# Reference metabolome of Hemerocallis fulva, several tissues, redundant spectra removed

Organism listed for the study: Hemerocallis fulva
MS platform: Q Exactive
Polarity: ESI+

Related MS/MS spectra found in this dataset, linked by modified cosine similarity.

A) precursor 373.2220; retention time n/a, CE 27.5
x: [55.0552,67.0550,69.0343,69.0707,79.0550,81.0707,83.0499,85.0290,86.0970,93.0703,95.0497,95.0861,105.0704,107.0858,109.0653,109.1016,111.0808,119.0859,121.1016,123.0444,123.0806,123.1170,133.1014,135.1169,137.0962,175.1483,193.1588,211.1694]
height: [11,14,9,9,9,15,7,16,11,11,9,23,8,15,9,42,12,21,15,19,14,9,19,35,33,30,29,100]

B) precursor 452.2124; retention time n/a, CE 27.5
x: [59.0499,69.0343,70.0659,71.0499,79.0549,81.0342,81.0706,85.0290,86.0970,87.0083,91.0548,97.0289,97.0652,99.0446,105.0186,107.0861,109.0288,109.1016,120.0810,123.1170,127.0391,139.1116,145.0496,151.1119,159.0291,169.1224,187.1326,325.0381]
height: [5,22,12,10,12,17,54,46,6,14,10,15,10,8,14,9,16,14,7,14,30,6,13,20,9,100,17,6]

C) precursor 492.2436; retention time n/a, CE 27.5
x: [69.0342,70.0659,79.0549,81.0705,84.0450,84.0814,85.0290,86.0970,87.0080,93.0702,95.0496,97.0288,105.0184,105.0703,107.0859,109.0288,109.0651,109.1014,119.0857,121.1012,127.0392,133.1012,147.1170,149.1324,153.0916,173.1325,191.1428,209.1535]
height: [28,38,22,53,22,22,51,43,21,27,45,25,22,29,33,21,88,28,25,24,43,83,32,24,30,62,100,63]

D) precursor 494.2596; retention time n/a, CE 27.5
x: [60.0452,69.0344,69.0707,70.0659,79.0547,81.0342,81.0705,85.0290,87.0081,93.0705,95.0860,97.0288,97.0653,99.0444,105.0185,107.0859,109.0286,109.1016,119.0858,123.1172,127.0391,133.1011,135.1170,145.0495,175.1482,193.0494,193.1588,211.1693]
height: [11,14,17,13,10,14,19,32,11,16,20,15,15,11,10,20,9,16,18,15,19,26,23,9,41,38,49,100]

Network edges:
D - A: 121.0376 (+C3H7NO4)
D - C: 2.0160 (+H2)
D - B: 42.0472 (+C3H6)

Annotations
A: Putatively 2-Cyclohexen-1-one, 3-[3-(beta-D-glucopyranosyloxy)butyl]-2,4,4-trimethyl- (C19H32O7, [M+H]+): CC(CC=C1C(C)C(=O)CCC1(C)C)OC1OC(CO)C(O)C(O)C1O Ambiguous: Megastigm-5-en-4-one 9-glucoside (CC1=C(CCC(C)OC2OC(CO)C(O)C(O)C2O)C(C)(C)CCC1=O) fits too.
D: Ion C22H40NO11+, likely [M+NH4]+ of C22H36O11; structure open.
C: Assigned ions: 191.1428 C13H19O+, 109.0651 C7H9O+. Composition C22H38NO11+; not identified further. Estimated probability 1.00.
B: Peaks explained: 169.1224 C10H17O2+, 85.0290 C4H5O2+, 81.0706 C6H9+. Ion C19H34NO11+, likely [M+NH4]+ of C19H30O11; structure open. Estimated probability 0.97.
